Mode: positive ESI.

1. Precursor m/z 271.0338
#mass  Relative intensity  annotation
92.0503  14  C6H6N+
93.0546  3
108.0447  12  C6H6NO+
116.0099  3
156.0118  100  C6H6NO2S+
157.0129  9
243.0513  4
247.2279  4
250.0665  3
271.0343  38  C9H11N4O2S2+ precursor
-> C9H10N4O2S2, [M+H]+: sulfamethizole or an isomer (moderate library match). Cc1nnc(NS(=O)(=O)c2ccc(N)cc2)s1. RT = 2.2 min

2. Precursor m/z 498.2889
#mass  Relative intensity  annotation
199.1454  16
223.1433  14
319.2421  14  C24H31+
335.2393  15
460.2528  16
462.2688  100  C26H40NO4S+
463.2791  29
464.2776  30
480.2803  45  C26H42NO5S+
498.2841  16  C26H44NO6S+ precursor
-> [M+H-H2O]+ of C26H45NO7S: Taurocholic acid, CC(CCC(=O)NCCS(=O)(=O)O)C1CCC2C3C(O)CC4CC(O)CCC4(C)C3CC(O)C12C, or an isomer much like it. Class: Steroids and steroid derivatives. Confidence 0.92. RT = 3.7 min.
Possible structures (probability): Taurocholic acid, CC(CCC(=O)NCCS(=O)(=O)O)C1CCC2C3C(O)CC4CC(O)CCC4(C)C3CC(O)C12C as [M+H-H2O]+: 48%; CC(CCC(=O)NCCS(=O)(=O)O)C1CCC2C3(O)CCC4CC(O)CCC4(C)C3CC(O)C12C as [M+H-H2O]+: 4%; CC(CCC(=O)NCCS(=O)(=O)O)C1CC=C2C3CCC4CC(O)CCC4(C)C3CC(O)C21C as [M+H]+ (in silico): 4%; not listed: 44%

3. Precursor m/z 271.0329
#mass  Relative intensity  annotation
92.0495  9  C6H6N+
108.0448  13  C6H6NO+
116.0283  4  C3H6N3S+
156.0121  100  C6H6NO2S+
157.0148  9
158.0085  3  C6H8NS2+
271.0326  48  C9H11N4O2S2+ precursor
-> [M+H]+ of sulfamethizole (C9H10N4O2S2); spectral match. Cc1nnc(NS(=O)(=O)c2ccc(N)cc2)s1. Class: Benzene and substituted derivatives. RT = 2.2 min

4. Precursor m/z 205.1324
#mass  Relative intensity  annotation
148.0917  1
165.1160  1
178.1214  20  C9H17NNaO+
179.1312  2
184.8077  1
186.1035  1
188.0483  1
193.0691  1
196.1338  4
205.1324  100  C10H18N2NaO+ precursor
-> Ion formula C10H18N2NaO+; adduct and structure open. Confidence 0.94. RT = 3.1 min

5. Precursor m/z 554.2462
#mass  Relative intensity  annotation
500.2134  15
501.2211  4
518.2211  13
519.2250  4
520.2403  2
536.2391  16  C26H31FN9OS+
537.2433  6
538.2512  2
538.2786  4
554.2458  100  C26H33FN9O2S+ precursor
-> Formula C26H32FN9O2S ([M+H]+), rings plus double bonds: 15. No structure assigned. RT = 3.8 min

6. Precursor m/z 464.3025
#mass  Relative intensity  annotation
227.1429  22  C16H19O+
335.2409  75  C17H35O6+
353.2484  22  C24H33O2+
410.2673  51  C26H36NO3+
411.2740  24  C23H39O6+
428.2822  53  C26H38NO4+
429.2849  21
446.2921  100  C26H40NO5+
447.2959  46
464.2996  35  C26H42NO6+ precursor
-> Likely formula C26H41NO6 ([M+H]+, ion C26H42NO6+). Confidence 0.95. RT = 3.9 min.
Possible structures for C26H41NO6 [M+H]+ (probability): 7-oxo-glycodeoxycholate, CC(CCC(=O)NCC(=O)O)C1CCC2C3C(=O)CC4CC(O)CCC4(C)C3CC(O)C12C: 44%; not listed: 56%

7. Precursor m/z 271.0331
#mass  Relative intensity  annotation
92.0496  11  C6H6N+
108.0447  13  C6H6NO+
116.0280  3  C3H6N3S+
156.0124  100  C6H6NO2S+
157.0143  8
271.0337  49  C9H11N4O2S2+ precursor
-> sulfamethizole, C9H10N4O2S2, [M+H]+, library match (level 2). SMILES Cc1nnc(NS(=O)(=O)c2ccc(N)cc2)s1. Belongs to Benzene and substituted derivatives. RT = 2.2 min

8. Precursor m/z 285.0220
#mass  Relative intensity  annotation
92.0496  13  C6H6N+
108.0435  20  C6H6NO+
110.0603  4  C6H8NO+
130.0146  7
156.0120  100  C6H6NO2S+
157.0137  9
158.0095  4
213.1953  3
222.0004  3
285.0242  71  C10H10ClN4O2S+ precursor
-> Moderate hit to Sulfachloropyridazine, Nc1ccc(S(=O)(=O)Nc2ccc(Cl)nn2)cc1; C10H9ClN4O2S as [M+H]+. The formula is firmer than the structure. Ambiguous: Sulfaclozine (Nc1ccc(S(=O)(=O)Nc2cncc(Cl)n2)cc1) fits too. Class: Benzenoids > Benzene and substituted derivatives. RT = 2.6 min

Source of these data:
Species: Homo sapiens
Mass spectrometer: impact
Sample metadata: method: C18 reverse phase, ESI positive, Maxis Impact HD; clinical group: healthy; material: feces; time: day 2; extract: ethanol-water (9:1)
Title: Malawi Legume Study
Repository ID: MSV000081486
